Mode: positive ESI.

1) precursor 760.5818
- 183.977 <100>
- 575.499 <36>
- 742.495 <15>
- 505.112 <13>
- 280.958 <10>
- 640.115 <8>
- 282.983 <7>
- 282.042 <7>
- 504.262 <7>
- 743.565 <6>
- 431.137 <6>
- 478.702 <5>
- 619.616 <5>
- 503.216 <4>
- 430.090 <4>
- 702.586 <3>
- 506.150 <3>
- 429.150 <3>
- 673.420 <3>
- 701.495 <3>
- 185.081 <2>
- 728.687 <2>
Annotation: The ion is C42H83NO8P+. Class: Glycerophospholipids. (p = 0.91). RT = 1403 s.
Assigned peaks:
575.499 C37H67O4+

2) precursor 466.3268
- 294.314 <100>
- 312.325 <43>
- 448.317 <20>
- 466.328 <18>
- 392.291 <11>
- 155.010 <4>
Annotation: Likely formula C23H48NO6P ([M+H]+, ion C23H49NO6P+). Class: Glycerophospholipids. (p = 0.98). RT = 1411 s.
Assigned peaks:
466.328 C23H49NO6P+ precursor
448.317 C23H47NO5P+ (loss of H2O)
392.291 C20H43NO4P+ (loss of C3H6O2)
312.325 C20H42NO+
294.314 C20H40N+

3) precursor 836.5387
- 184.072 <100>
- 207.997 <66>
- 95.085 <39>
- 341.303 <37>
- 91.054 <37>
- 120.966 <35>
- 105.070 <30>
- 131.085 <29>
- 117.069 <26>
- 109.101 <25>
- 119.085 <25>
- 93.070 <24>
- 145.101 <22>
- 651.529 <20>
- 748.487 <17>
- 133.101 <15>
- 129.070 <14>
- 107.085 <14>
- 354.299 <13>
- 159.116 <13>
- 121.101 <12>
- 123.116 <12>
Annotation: Lipid PS 40:6 (C46H78NO10P, [M+H]+); chains and positions are not fixed. (p = 0.96). RT = 1449 s.
Assigned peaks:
748.487 C42H71NO8P+ (loss of C4H8O2)
354.299 C21H40NO3+
341.303 C21H41O3+
184.072 C5H15NO4P+
159.116 C12H15+
145.101 C11H13+
133.101 C10H13+
131.085 C10H11+
129.070 C10H9+
123.116 C9H15+
121.101 C9H13+
119.085 C9H11+
117.069 C9H9+
109.101 C8H13+
107.085 C8H11+
105.070 C8H9+
95.085 C7H11+
93.070 C7H9+
91.054 C7H7+

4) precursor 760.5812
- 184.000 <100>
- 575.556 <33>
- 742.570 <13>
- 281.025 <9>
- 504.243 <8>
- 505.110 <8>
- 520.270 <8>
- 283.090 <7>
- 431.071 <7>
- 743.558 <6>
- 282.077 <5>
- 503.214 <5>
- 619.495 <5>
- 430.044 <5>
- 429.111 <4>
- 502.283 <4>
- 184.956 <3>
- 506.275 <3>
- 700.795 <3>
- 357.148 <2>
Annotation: The ion is C42H83NO8P+. Class: Glycerophospholipids. (p = 0.99). RT = 1551 s.
Assigned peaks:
743.558 C42H80O8P+ (loss of NH3)
742.570 C42H81NO7P+ (loss of H2O)
184.000 C3H7NO6P+

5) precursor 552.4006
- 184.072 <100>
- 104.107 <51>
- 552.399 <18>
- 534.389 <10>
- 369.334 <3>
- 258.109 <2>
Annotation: [M+H]+ of LPC 20:0, C28H58NO7P (rule-based lipid annotation). RT = 1582 s.
Assigned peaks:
552.399 C28H59NO7P+ precursor
534.389 C28H57NO6P+ (loss of H2O)
184.072 C5H15NO4P+
104.107 C5H14NO+

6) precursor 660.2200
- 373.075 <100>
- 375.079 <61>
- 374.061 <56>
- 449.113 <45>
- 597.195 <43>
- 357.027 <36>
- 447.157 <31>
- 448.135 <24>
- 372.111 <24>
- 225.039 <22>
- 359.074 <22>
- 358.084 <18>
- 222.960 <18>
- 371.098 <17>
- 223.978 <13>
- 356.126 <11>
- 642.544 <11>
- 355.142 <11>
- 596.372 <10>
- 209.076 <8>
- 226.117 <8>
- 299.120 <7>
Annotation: Unassigned. RT = 1597 s

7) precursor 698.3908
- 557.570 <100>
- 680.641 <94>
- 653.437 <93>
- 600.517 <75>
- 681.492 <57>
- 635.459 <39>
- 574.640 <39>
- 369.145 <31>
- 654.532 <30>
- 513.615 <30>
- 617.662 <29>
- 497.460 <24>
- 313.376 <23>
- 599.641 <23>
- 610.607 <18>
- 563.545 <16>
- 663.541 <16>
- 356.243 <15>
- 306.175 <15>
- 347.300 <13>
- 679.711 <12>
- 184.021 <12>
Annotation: No annotation. RT = 1795 s

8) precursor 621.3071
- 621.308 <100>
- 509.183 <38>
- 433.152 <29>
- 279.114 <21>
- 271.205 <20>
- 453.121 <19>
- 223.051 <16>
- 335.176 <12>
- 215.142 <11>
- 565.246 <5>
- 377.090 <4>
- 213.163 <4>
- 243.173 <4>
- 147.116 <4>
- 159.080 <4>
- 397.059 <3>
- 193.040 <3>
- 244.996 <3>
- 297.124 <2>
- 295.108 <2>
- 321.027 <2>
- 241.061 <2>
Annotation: Likely formula C33H50O7P2 ([M+H]+, ion C33H51O7P2+). Class: Benzene and substituted derivatives. (p = 0.96). RT = 1817 s.
Assigned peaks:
621.308 C33H51O7P2+ precursor
565.246 C29H43O7P2+ (loss of C4H8)
509.183 C25H35O7P2+
453.121 C21H27O7P2+
433.152 C19H31O7P2+
397.059 C17H19O7P2+
377.090 C15H23O7P2+
335.176 C19H28O3P+
321.027 C11H15O7P2+
297.124 C15H22O4P+
295.108 C15H20O4P+
279.114 C15H20O3P+
271.205 C19H27O+
244.996 C5H11O7P2+
243.173 C17H23O+
241.061 C11H14O4P+
223.051 C11H12O3P+
215.142 C15H19O+
213.163 C16H21+
159.080 C11H11O+
147.116 C11H15+
Candidates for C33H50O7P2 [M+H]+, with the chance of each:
30% CC(C)(C)c1ccc(OP2OCC3(CO2)COP(=O)(Oc2ccc(C(C)(C)C)cc2C(C)(C)C)OC3)c(C(C)(C)C)c1
4% CC(C)(C)c1ccc(OP2(=O)OCC3(CO2)COP(=O)(c2ccc(C(C)(C)C)cc2C(C)(C)C)OC3)c(C(C)(C)C)c1 (in silico)
66% not listed

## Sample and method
Species: Mus musculus
Acquired on: LTQ Orbitrap Velos
Time: 4 days
Material: lung
Method: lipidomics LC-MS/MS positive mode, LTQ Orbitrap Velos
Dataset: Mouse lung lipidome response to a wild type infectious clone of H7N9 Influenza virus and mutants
